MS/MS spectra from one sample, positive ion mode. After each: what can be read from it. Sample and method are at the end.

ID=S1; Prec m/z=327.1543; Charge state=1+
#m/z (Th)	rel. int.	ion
327.155	100	C15H23N2O6+ precursor
227.102	46	C10H15N2O4+ (C5H8O2 lost)
101.059	4	C5H9O2+
309.145	3	C15H21N2O5+ (H2O lost)
127.050	2	C5H7N2O2+
55.055	1
309.181	1
126.055	1
310.092	1
309.111	1
281.149	1
83.049	1
281.118	1
237.124	1
$$$$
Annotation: Ion formula C15H23N2O6+; adduct and structure open. Observed at 7.7 min.

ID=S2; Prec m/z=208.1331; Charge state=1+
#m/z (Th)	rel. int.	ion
208.133	100	C12H18NO2+ precursor
108.081	33	C7H10N+ (C5H8O2 lost)
101.060	12	C5H9O2+ (C7H9N lost)
55.054	4	C4H7+ (C8H11NO2 lost)
83.049	2	C5H7O+ (C7H11NO lost)
59.049	1
$$$$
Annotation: Ion formula C12H18NO2+; adduct and structure open. Observed at 7.7 min.

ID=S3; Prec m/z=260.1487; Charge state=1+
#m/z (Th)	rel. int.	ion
214.144	100	C11H20NO3+ (CH2O2 lost)
242.138	68	C12H20NO4+ (H2O lost)
260.150	62	C12H22NO5+ precursor
145.073	33
86.096	17	C5H12N+ (C7H10O5 lost)
196.133	14	C11H18NO2+ (CH2O2 + H2O lost)
88.039	12	C3H6NO2+ (C9H16O3 lost)
143.118	10
232.154	10	C11H22NO4+ (CO lost)
132.102	7	C6H14NO2+ (C6H8O3 lost)
144.102	7	C7H14NO2+ (C5H8O3 lost)
200.103	6
196.080	5
87.031	5
204.087	5	C8H14NO5+ (C4H8 lost)
96.044	4	C5H6NO+ (C7H16O4 lost)
224.127	3
242.100	3
165.054	3
140.107	3
178.122	3
140.070	3
85.028	3
214.109	2
168.065	2
129.054	2
202.107	2
98.096	2
128.106	2
128.070	2
186.075	1
171.113	1
124.075	1
130.049	1
57.033	1
196.096	1
$$$$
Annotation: Ion formula C12H22NO5+; adduct and structure open. Class: Carboxylic acids and derivatives. Observed at 7.7 min.

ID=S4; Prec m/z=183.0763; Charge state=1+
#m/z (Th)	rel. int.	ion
183.077	100	C8H11N2O3+ precursor
139.087	97	C7H11N2O+ (CO2 lost)
165.066	24	C8H9N2O2+ (H2O lost)
137.060	13
137.071	10	C7H9N2O+ (CH2O2 lost)
165.054	7
123.044	6	C7H7O2+ (CH4N2O lost)
109.065	6	C7H9O+ (CH2N2O2 lost)
113.964	5
165.091	5
111.092	4	C6H11N2+ (C2O3 lost)
95.049	4	C6H7O+ (C2H4N2O2 lost)
83.060	4	C4H7N2+ (C4H4O3 lost)
131.975	3
105.034	2
155.071	2
155.081	2
147.055	2
141.055	2
98.060	2
70.065	2
81.070	2
91.054	2
159.969	2
67.054	2
123.081	2
90.948	2
110.035	1
165.018	1
99.044	1
141.959	1
109.076	1
111.080	1
93.070	1
72.937	1
71.049	1
$$$$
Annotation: Ion formula C8H11N2O3+; adduct and structure open. Observed at 7.8 min.

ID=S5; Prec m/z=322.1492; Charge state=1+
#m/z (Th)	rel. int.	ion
304.139	100	C13H22NO7+ (H2O lost)
286.128	94	C13H20NO6+ (2 H2O lost)
258.133	75	C12H20NO5+ (CH2O2 + H2O lost)
276.144	43	C12H22NO6+ (CH2O2 lost)
86.096	14	C5H12N+
240.123	13	C12H18NO4+ (CH6O4 lost)
322.145	12
248.076	6	C9H14NO7+ (C4H10O lost)
210.113	6	C11H16NO3+ (C2H8O5 lost)
81.033	5
111.044	5
88.039	3
128.107	3	C7H14NO+ (C6H10O7 lost)
195.112	2
230.066	2
171.052	2
164.107	2	C10H14NO+ (C3H10O7 lost)
202.071	2	C8H12NO5+ (C5H12O3 lost)
132.102	2	C6H14NO2+ (C7H10O6 lost)
157.049	1
222.121	1
70.065	1
198.040	1
126.055	1
113.060	1
95.890	1
$$$$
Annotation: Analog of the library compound (CC(C)CC(NC(C=O)C(O)C(O)C(O)CO)C(=O)O); mass difference +27.9949, +CO. Formula C13H23NO8, [M+H]+. The link is tentative. Observed at 7.8 min.

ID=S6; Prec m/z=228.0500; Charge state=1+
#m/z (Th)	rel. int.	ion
228.050	100	C9H10NO6+ precursor
139.039	70	C7H7O3+ (C2H3NO3 lost)
182.045	39	C8H8NO4+ (CH2O2 lost)
154.050	31	C7H8NO3+ (C2H2O3 lost)
138.055	22	C7H8NO2+ (C2H2O4 lost)
200.055	21	C8H10NO5+ (CO lost)
186.040	13	C7H8NO5+ (C2H2O lost)
156.065	12	C7H10NO3+ (C2O3 lost)
84.044	12	C4H6NO+ (C5H4O5 lost)
168.029	9	C7H6NO4+ (C2H4O2 lost)
74.024	8	C2H4NO2+ (C7H6O4 lost)
111.044	7	C6H7O2+ (C3H3NO4 lost)
114.055	7	C5H8NO2+ (C4H2O4 lost)
210.124	6
110.060	5	C6H8NO+ (C3H2O5 lost)
96.044	4	C5H6NO+ (C4H4O5 lost)
142.050	4	C6H8NO3+ (C3H2O3 lost)
124.039	4	C6H6NO2+ (C3H4O4 lost)
128.071	3	C6H10NO2+ (C3O4 lost)
68.050	3	C4H6N+ (C5H4O6 lost)
126.055	3
155.034	2
127.039	2
158.045	2
210.040	2
110.024	2
128.034	2
97.028	1
210.076	1
140.035	1
164.034	1
86.060	1
112.039	1
182.079	1
154.013	1
83.049	1
$$$$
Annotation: Ion formula C9H10NO6+; adduct and structure open. Class: Carboxylic acids and derivatives. Observed at 7.7 min.

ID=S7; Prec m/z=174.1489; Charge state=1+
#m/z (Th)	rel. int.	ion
174.149	100	C9H20NO2+ precursor
101.060	27	C5H9O2+ (C4H11N lost)
100.076	15	C5H10NO+ (C4H10O lost)
74.096	10	C4H12N+ (C5H8O2 lost)
55.054	4	C4H7+ (C5H13NO2 lost)
57.070	4	C4H9+ (C5H11NO2 lost)
156.138	3	C9H18NO+ (H2O lost)
83.049	3	C5H7O+ (C4H13NO lost)
118.086	2	C5H12NO2+ (C4H8 lost)
59.049	1
156.102	1
112.112	1
56.050	1
$$$$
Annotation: C9H20NO2+; most likely C9H19NO2 as [M+H]+. No structure assigned. Observed at 7.7 min.

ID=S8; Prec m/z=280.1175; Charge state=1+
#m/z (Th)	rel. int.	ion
234.112	100	C13H16NO3+ (CH2O2 lost)
262.107	99	C14H16NO4+ (H2O lost)
280.117	63	C14H18NO5+ precursor
120.081	28	C8H10N+ (C6H8O5 lost)
216.102	20	C13H14NO2+ (CH2O2 + H2O lost)
131.058	17
198.091	14	C13H12NO+ (CH6O4 lost)
132.081	10	C9H10N+ (C5H8O5 lost)
252.123	10	C13H18NO4+ (CO lost)
91.054	10	C7H7+ (C7H11NO5 lost)
244.097	10	C14H14NO3+ (2 H2O lost)
156.081	9	C11H10N+ (C3H8O5 lost)
166.086	7	C9H12NO2+ (C5H6O3 lost)
130.065	6	C9H8N+ (C5H10O5 lost)
144.081	6	C10H10N+ (C4H8O5 lost)
178.086	4	C10H12NO2+ (C4H6O3 lost)
115.039	4
87.031	3
108.044	3
174.091	3
116.071	3
176.070	3
131.049	3
85.028	3
136.039	2
114.055	2
220.096	2
87.044	2
137.079	2
136.076	2
162.091	2
190.086	2
69.034	2
103.054	2
170.096	1
117.074	1
$$$$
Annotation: Ion formula C14H18NO5+; adduct and structure open. Class: Carboxylic acids and derivatives. Observed at 7.7 min.

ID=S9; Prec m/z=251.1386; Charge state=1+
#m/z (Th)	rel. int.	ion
251.138	100	C13H19N2O3+ precursor
163.039	45	C9H7O3+ caffeoyl acylium
89.107	18	C4H13N2+ (piece *NCCCCN)
234.112	13	C13H16NO3+ (NH3 lost)
72.081	10	C4H10N+ (piece *CCCCN)
205.038	4
115.086	2	C5H11N2O+ (piece *C(=O)NCCCCN)
137.045	2
110.071	2
234.058	2
101.060	1
100.076	1
166.060	1
151.086	1
107.049	1
223.153	1
233.128	1
86.096	1
240.939	1
200.161	1
182.817	1
162.859	1
61.003	1
$$$$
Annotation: C13H18N2O3, seen as [M+H]+; assigned to Caffeoyl putrescin, NCCCCNC(=O)C=Cc1ccc(O)c(O)c1. Class: Cinnamic acids and derivatives. Observed at 7.7 min.
Chance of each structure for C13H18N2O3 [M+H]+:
0.97 Caffeoyl putrescin, NCCCCNC(=O)C=Cc1ccc(O)c(O)c1
0.03 none of these

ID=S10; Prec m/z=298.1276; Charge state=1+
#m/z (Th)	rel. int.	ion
280.118	100	C14H18NO5+ (H2O lost)
262.107	84	C14H16NO4+ (2 H2O lost)
234.112	69	C13H16NO3+ (CH2O2 + H2O lost)
120.081	16	C8H10N+ (C6H10O6 lost)
252.123	16	C13H18NO4+ (CH2O2 lost)
298.131	15	C14H20NO6+ precursor
166.086	11	C9H12NO2+ (C5H8O4 lost)
216.102	10	C13H14NO2+ (CH6O4 lost)
131.058	8
244.097	7	C14H14NO3+ (3 H2O lost)
198.092	7	C13H12NO+ (CH8O5 lost)
132.081	5	C9H10N+ (C5H10O6 lost)
91.054	4	C7H7+
156.081	4	C11H10N+ (C3H10O6 lost)
178.086	4	C10H12NO2+ (C4H8O4 lost)
144.081	3	C10H10N+ (C4H10O6 lost)
162.091	3	C10H12NO+ (C4H8O5 lost)
190.107	3
130.065	3	C9H8N+ (C5H12O6 lost)
208.097	2	C11H14NO3+ (C3H6O3 lost)
115.039	2
176.070	2
220.097	2	C12H14NO3+ (C2H6O3 lost)
87.044	2	C4H7O2+
136.039	2
108.044	2
85.029	2	C4H5O2+
131.049	1	C9H7O+ (C5H13NO5 lost)
174.092	1	C11H12NO+ (C3H8O5 lost)
190.087	1	C11H12NO2+ (C3H8O4 lost)
69.034	1	C4H5O+
198.042	1
210.113	1
103.054	1	C8H7+ (C6H13NO6 lost)
$$$$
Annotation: Level 3: related to the [M+H]+ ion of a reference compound, O=CC(NC(Cc1ccccc1)C(=O)O)C(O)C(O)C(O)CO, with -CH2O (-30.0106 Da). So [M+H]+ of C14H19NO6. Treat the relationship as a lead only. Observed at 7.7 min.

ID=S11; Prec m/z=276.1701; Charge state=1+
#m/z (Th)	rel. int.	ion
276.171	100	C15H22N3O2+ precursor
259.144	88	C15H19N2O2+ (NH3 lost)
230.138	10
112.039	10	C5H6NO2+ (C10H16N2 lost)
84.081	9	C5H10N+ (C10H12N2O2 lost)
132.102	9	C6H14NO2+ (C9H8N2 lost)
231.150	9	C14H19N2O+ (CH3NO lost)
86.096	9	C5H12N+ (C10H10N2O2 lost)
165.054	7
175.087	7	C10H11N2O+ (C5H11NO lost)
258.067	7
258.134	7
117.066	5	C4H9N2O2+ (C11H13N lost)
120.081	5	C8H10N+ (C7H12N2O2 lost)
145.061	5
129.102	5	C6H13N2O+ (C9H9NO lost)
218.070	5
147.044	4	C9H7O2+ (C6H15N3 lost)
74.060	4	C3H8NO+
261.148	3
258.170	3
99.055	3
112.076	3
219.134	3
119.049	2
70.065	2
203.081	2
181.225	2
91.024	2
53.991	2
55.959	2
$$$$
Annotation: Ion formula C15H22N3O2+; adduct and structure open. Observed at 7.8 min.

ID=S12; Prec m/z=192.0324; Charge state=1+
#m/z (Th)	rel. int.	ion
146.027	100	C5H8NO2S+ (CH2O2 lost)
88.039	22	C3H6NO2+ (C3H4O2S lost)
192.033	13	C6H10NO4S+ precursor
100.021	12	C4H6NS+ (C2H4O4 lost)
105.001	10	C3H5O2S+ (C3H5NO2 lost)
175.006	5
86.990	5	C3H3OS+ (C3H7NO3 lost)
58.995	4	C2H3S+ (C4H7NO4 lost)
129.001	3	C5H5O2S+ (CH5NO2 lost)
146.059	3
133.065	2
146.096	2
164.070	2
147.011	1
174.055	1
128.016	1
$$$$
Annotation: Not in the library, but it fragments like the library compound (CC(NC(CS)C(=O)O)C(=O)O) offset by -2.0157 = -H2. That gives C6H9NO4S ([M+H]+). Reads as two fewer hydrogens (one more ring or double bond). Observed at 7.8 min.

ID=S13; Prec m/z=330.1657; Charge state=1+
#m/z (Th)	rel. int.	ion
98.060	100	C5H8NO+
101.071	90	C4H9N2O+
194.081	56	C10H12NO3+ (C4H12N2O3 lost)
268.165	54	C13H22N3O3+ (CH2O3 lost)
212.092	21	C10H14NO4+ (C4H10N2O2 lost)
181.097	21	C9H13N2O2+ (C5H11NO4 lost)
330.167	19	C14H24N3O6+ precursor
230.102	16	C10H16NO5+ (C4H8N2O lost)
294.145	12	C14H20N3O4+ (2 H2O lost)
166.086	12	C9H12NO2+ (C5H12N2O4 lost)
198.123	12	C9H16N3O2+ (C5H8O4 lost)
312.155	11	C14H22N3O5+ (H2O lost)
116.071	11	C5H10NO2+
139.087	9	C7H11N2O+ (C7H13NO5 lost)
169.097	8	C8H13N2O2+ (C6H11NO4 lost)
223.042	8
180.113	7	C9H14N3O+ (C5H10O5 lost)
73.076	5	C3H9N2+
226.155	5	C11H20N3O2+ (C3H4O4 lost)
186.112	5	C9H16NO3+ (C5H8N2O3 lost)
188.092	4
168.102	3
163.087	3
97.029	3
143.082	2
199.109	2
216.135	2
286.177	2
184.098	2
162.103	2
171.113	2
125.071	2
185.092	1
127.050	1
142.123	1
144.065	1
$$$$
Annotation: C14H24N3O6+; most likely C14H23N3O6 as [M+H]+. No structure assigned. Observed at 7.8 min.

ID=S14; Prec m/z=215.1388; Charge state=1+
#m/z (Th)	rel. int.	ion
215.139	100	C10H19N2O3+ precursor
86.096	47	C5H12N+ (C5H7NO3 lost)
100.076	36	C5H10NO+ (C5H9NO2 lost)
72.081	21	C4H10N+ (C6H9NO3 lost)
169.061	20
169.133	17	C9H17N2O+ (CH2O2 lost)
84.044	15	C4H6NO+ (C6H13NO2 lost)
130.050	13	C5H8NO3+ (C5H11N lost)
132.102	13	C6H14NO2+ (C4H5NO lost)
86.060	10	C4H8NO+ (C6H11NO2 lost)
102.055	9	C4H8NO2+ (C6H11NO lost)
56.050	9	C3H6N+ (C7H13NO3 lost)
112.100	8
74.096	7	C4H12N+ (C6H7NO3 lost)
116.070	7	C5H10NO2+ (C5H9NO lost)
58.065	7	C3H8N+ (C7H11NO3 lost)
187.143	7	C9H19N2O2+ (CO lost)
197.044	7
197.128	6	C10H17N2O2+ (H2O lost)
110.096	6	C7H12N+ (C3H7NO3 lost)
155.070	6	C8H11O3+ (C2H8N2 lost)
144.065	5	C6H10NO3+ (C4H9N lost)
112.112	4	C7H14N+ (C3H5NO3 lost)
172.097	4	C8H14NO3+ (C2H5N lost)
116.053	3
197.094	3
98.060	3	C5H8NO+ (C5H11NO2 lost)
101.071	3	C4H9N2O+ (C6H10O2 lost)
70.065	3	C4H8N+ (C6H11NO3 lost)
197.078	3
82.065	3	C5H8N+ (C5H11NO3 lost)
179.070	3
169.049	3
74.060	2	C3H8NO+ (C7H11NO2 lost)
102.061	2
123.055	2
$$$$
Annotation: Ion formula C10H19N2O3+; adduct and structure open. Class: Carboxylic acids and derivatives. Observed at 7.7 min.

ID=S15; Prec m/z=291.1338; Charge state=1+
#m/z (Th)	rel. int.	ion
70.065	100	C4H8N+
291.134	47	C15H19N2O4+ precursor
191.118	14	C11H15N2O+ (C4H4O3 lost)
194.082	3
250.032	3
148.076	2
273.122	2
227.139	1
263.052	1
178.053	1
143.119	1
86.096	1
137.046	1
144.121	1
101.060	1
$$$$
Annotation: C15H19N2O4+; most likely C15H18N2O4 as [M+H]+. No structure assigned. Observed at 7.7 min.

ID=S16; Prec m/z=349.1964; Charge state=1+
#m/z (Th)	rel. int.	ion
295.165	100	C15H23N2O4+ (3 H2O lost)
150.091	17	C9H12NO+ (C6H17NO6 lost)
186.113	17	C9H16NO3+ (C6H13NO4 lost)
331.187	12	C15H27N2O6+ (H2O lost)
313.175	12	C15H25N2O5+ (2 H2O lost)
152.107	7	C9H14NO+ (C6H15NO6 lost)
72.081	7	C4H10N+
249.160	6	C14H21N2O2+ (CH8O5 lost)
217.155	6	C10H21N2O3+ (C5H8O4 lost)
267.170	5	C14H23N2O3+ (CH6O4 lost)
196.097	5
168.102	4	C9H14NO2+ (C6H15NO5 lost)
204.123	4
227.138	4
123.079	1
215.070	1
69.033	1
331.129	1
$$$$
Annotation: Tentative composition C15H29N2O7+. Observed at 7.7 min.

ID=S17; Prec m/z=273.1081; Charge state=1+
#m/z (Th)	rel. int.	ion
171.076	100	C7H11N2O3+ (C4H6O3 lost)
227.102	51	C10H15N2O4+ (CH2O2 lost)
153.066	32	C7H9N2O2+ (C4H8O4 lost)
273.107	26	C11H17N2O6+ precursor
255.097	15	C11H15N2O5+ (H2O lost)
128.107	6	C7H14NO+ (C4H3NO5 lost)
209.092	5	C10H13N2O3+ (CH2O2 + H2O lost)
130.086	3
116.071	2
110.060	2
255.042	1
84.081	1
255.133	1
130.123	1
$$$$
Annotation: C11H17N2O6+; most likely C11H16N2O6 as [M+H]+. No structure assigned. Observed at 7.8 min.

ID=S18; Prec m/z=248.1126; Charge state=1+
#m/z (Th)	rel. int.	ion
194.081	100	C10H12NO3+ (3 H2O lost)
86.060	31	C4H8NO+ (C6H10O5 lost)
212.092	29	C10H14NO4+ (2 H2O lost)
109.028	20	C6H5O2+ (C4H13NO4 lost)
202.108	20	C9H16NO4+ (CH2O2 lost)
230.102	17	C10H16NO5+ (H2O lost)
248.111	15	C10H18NO6+ precursor
230.046	12
166.086	10	C9H12NO2+ (CH6O4 lost)
160.097	9	C7H14NO3+ (C3H4O3 lost)
202.088	8
230.175	8
230.138	8
104.071	7	C4H10NO2+ (C6H8O4 lost)
178.107	6	C7H16NO4+ (C3H2O2 lost)
188.092	6	C8H14NO4+ (C2H4O2 lost)
142.087	6	C7H12NO2+ (C3H6O4 lost)
131.053	6
202.051	6
206.104	5
127.040	5	C6H7O3+ (C4H11NO3 lost)
126.055	5	C6H8NO2+ (C4H10O4 lost)
116.071	5	C5H10NO2+ (C5H8O4 lost)
130.049	5	C5H8NO3+ (C5H10O3 lost)
69.034	4	C4H5O+ (C6H13NO5 lost)
225.043	4
176.118	4
184.098	4
87.044	3
136.937	3
58.924	3
$$$$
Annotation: C10H18NO6+; most likely C10H17NO6 as [M+H]+. No structure assigned. Class: Carboxylic acids and derivatives. Observed at 7.7 min.
Chance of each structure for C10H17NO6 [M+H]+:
0.13 CC(O)(CC(=O)O)CC(=O)NCCCC(=O)O (in silico)
0.87 none of these

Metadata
Species: Homo sapiens
Treatment: vegan diet
Material: stool
Extract: lyophilized
Method: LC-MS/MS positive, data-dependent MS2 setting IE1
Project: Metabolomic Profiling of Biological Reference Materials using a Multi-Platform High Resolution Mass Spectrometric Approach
